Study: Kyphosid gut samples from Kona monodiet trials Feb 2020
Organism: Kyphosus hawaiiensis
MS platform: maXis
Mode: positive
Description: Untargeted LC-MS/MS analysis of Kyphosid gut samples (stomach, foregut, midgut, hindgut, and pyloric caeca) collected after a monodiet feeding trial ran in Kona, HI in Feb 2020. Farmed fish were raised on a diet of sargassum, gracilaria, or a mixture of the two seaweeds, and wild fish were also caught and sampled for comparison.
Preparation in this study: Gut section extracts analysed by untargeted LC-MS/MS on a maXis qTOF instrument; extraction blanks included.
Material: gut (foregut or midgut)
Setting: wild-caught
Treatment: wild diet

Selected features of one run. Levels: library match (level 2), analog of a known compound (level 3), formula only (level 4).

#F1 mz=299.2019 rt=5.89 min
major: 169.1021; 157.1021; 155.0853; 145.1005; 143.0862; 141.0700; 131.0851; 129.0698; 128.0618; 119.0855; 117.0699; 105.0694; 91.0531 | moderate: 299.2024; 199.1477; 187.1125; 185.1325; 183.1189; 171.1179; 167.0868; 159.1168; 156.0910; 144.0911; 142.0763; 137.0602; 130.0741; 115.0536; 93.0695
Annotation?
The ion is C20H27O2+.

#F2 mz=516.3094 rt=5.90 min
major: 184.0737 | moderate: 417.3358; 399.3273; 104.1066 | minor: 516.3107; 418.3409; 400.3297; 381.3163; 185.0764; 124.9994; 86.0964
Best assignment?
LPC 18:4, C26H46NO7P, [M+H]+; lysophosphatidylcholine by its class-specific fragments.

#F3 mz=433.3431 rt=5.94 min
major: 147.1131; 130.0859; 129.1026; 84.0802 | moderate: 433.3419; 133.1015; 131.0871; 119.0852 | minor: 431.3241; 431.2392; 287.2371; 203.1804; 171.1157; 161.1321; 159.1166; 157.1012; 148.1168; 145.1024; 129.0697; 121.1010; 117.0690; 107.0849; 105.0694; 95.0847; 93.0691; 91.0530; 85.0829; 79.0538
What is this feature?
[M+H]+ of FA 20:4 amide of lysine, C26H44N2O3.

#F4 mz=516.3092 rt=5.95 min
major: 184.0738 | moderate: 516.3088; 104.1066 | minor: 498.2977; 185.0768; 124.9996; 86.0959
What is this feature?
Main product ions: 184.0738 C5H15NO4P+, 124.9996 C2H6O4P+, 104.1066 C5H14NO+, 86.0959 C5H12N+. Lipid: LPC 18:4 (C26H46NO7P, [M+H]+).

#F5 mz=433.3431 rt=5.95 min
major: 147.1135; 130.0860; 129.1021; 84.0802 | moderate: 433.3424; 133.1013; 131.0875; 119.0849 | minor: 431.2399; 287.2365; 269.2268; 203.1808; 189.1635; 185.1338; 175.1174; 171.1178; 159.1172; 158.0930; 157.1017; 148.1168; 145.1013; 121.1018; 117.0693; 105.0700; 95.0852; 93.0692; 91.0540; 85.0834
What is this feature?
[M+H]+ of FA 20:4 amide of lysine, C26H44N2O3.

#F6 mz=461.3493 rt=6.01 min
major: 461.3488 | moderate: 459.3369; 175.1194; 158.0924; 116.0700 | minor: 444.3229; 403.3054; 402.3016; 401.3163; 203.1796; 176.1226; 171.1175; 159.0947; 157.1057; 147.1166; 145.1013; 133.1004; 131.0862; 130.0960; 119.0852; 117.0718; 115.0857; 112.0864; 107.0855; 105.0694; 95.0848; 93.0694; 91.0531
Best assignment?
[M+H]+ of FA 20:4 amide of arginine, C26H44N4O3; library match, given at the level the spectrum supports. Compound class: N-acyl amide.

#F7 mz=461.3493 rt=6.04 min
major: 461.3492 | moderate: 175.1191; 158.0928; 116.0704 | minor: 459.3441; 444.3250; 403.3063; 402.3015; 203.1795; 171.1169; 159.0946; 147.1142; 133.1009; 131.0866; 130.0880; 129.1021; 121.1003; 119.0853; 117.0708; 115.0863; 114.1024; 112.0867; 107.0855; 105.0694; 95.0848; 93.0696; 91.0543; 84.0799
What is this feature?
Lipid FA 20:4 amide of arginine (C26H44N4O3, [M+H]+), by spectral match. Double-bond position and branching are not determined. (N-acyl amide)

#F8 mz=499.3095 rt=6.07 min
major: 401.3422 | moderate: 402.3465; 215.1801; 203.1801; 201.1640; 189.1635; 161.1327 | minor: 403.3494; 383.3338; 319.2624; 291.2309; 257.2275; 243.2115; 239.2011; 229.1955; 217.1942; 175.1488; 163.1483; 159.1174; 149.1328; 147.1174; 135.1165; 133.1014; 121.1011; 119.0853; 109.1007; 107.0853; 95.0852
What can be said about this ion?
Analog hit: CARP toxin | CC(CCCC(CO)COS(=O)(=O)O)C1CCC2C3C(O)CC4CC(O)CCC4(C)C3CC(O)C12C | [M+H-2H2O]+ | delta +2.0157 | +H2. That gives C27H47O6S+. The link is tentative.

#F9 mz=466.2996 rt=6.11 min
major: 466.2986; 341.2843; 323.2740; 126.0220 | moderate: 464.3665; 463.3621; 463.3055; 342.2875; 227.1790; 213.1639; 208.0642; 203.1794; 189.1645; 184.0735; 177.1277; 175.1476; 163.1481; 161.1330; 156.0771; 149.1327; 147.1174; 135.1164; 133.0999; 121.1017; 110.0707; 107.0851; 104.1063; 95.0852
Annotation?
Main product ions: 341.2843 C24H37O+, 323.2740 C24H35+, 126.0220 C2H8NO3S+. Precursor ion composition C26H44NO4S+; no structure assigned.

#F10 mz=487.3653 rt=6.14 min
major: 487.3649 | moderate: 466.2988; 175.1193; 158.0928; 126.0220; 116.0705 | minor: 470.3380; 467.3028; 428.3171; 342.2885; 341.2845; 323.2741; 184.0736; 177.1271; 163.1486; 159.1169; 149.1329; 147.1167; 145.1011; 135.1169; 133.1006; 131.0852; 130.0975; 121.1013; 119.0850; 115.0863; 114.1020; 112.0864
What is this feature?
C28H47N4O3+; most likely C28H46N4O3 as [M+H]+. No structure assigned. Likely class: Carboxylic acids and derivatives.

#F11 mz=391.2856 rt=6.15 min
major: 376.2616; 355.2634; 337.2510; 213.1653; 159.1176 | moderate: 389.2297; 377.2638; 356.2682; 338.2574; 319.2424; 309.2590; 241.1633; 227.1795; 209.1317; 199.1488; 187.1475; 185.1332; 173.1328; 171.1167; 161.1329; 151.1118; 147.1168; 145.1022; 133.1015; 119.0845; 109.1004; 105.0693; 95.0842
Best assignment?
The ion is C24H39O4+. Likely class: Steroids and steroid derivatives.

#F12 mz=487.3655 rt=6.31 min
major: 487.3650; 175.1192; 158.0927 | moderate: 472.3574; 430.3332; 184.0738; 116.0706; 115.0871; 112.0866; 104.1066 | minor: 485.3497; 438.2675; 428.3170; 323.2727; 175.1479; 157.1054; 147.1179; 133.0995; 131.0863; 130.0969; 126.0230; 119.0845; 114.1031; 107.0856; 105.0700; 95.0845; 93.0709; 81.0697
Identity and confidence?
C28H47N4O3+; most likely C28H46N4O3 as [M+H]+. No structure assigned. Likely class: Carboxylic acids and derivatives.

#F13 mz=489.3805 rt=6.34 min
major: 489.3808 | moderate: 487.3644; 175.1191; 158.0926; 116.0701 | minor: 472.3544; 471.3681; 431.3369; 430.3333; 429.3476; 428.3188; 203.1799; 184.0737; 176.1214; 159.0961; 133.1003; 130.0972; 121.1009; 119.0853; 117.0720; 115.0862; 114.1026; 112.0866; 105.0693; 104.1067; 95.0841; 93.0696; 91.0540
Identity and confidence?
Fragments: 175.1191 C6H15N4O2+, 158.0926 C6H12N3O2+, 116.0701 C5H10NO2+, 112.0866 C5H10N3+. C28H49N4O3+; most likely C28H48N4O3 as [M+H]+. No structure assigned. Likely class: Carboxylic acids and derivatives.

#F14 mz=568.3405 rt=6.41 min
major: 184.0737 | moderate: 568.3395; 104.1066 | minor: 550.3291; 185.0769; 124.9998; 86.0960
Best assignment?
Assigned ions: 184.0737 C5H15NO4P+, 124.9998 C2H6O4P+, 104.1066 C5H14NO+. LPC 22:6, C30H50NO7P, [M+H]+; lysophosphatidylcholine by its class-specific fragments.

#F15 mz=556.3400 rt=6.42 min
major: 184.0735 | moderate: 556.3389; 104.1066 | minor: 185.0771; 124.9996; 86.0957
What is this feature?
LPC 21:5, C29H50NO7P, [M+H]+; lysophosphatidylcholine by its class-specific fragments.

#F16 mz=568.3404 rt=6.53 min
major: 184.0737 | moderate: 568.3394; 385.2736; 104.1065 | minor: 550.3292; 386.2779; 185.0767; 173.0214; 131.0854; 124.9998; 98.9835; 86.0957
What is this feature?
Fragments are those of a lysophosphatidylcholine. Mass fits LPC 22:6, C30H50NO7P, as [M+H]+.

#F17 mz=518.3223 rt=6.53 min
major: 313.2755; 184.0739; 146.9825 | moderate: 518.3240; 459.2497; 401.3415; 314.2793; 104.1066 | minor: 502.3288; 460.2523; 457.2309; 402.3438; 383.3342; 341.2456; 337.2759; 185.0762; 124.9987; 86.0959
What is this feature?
The ion is C24H50NNaO7P+. Likely class: Glycerophospholipids.

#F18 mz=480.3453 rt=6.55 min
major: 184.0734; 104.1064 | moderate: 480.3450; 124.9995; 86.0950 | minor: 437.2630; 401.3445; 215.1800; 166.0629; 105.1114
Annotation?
C24H51NO6P+; most likely C24H50NO6P as [M+H]+. No structure assigned. Likely class: Glycerophospholipids.

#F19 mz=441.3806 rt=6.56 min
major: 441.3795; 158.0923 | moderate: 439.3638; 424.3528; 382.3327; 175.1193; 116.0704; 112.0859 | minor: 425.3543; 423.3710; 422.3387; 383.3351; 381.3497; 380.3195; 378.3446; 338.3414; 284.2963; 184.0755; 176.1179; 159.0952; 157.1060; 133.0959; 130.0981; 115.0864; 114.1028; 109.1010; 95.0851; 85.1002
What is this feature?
Peaks explained: 175.1193 C6H15N4O2+, 158.0923 C6H12N3O2+, 116.0704 C5H10NO2+. Level 2: C24H48N4O3 | [M+H]+ | CCCCCCCCCCCCCCCCCC(=O)NC(CCCN=C(N)N)C(=O)O The spectrum does not place double bonds or branches.

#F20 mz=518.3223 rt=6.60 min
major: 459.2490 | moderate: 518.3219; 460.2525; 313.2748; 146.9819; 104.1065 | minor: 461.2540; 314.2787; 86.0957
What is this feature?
Fragment formulas: 459.2490 C21H41NaO7P+, 146.9819 C2H5NaO4P+, 104.1065 C5H14NO+, 86.0957 C5H12N+. Level 3: C24H50NO7P | [M+Na]+ | LPC 16:0 or isomer. Compound class: lysophosphatidylcholine.

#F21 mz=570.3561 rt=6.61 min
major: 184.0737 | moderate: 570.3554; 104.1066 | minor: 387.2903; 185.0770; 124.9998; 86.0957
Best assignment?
lysophosphatidylcholine; LPC 22:5; C30H52NO7P; [M+H]+.

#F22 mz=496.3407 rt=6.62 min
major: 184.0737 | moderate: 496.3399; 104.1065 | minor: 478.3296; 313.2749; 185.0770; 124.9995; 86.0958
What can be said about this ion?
Main product ions: 184.0737 C5H15NO4P+, 124.9995 C2H6O4P+, 104.1065 C5H14NO+, 86.0958 C5H12N+. lysophosphatidylcholine; LPC 16:0; C24H50NO7P; [M+H]+.
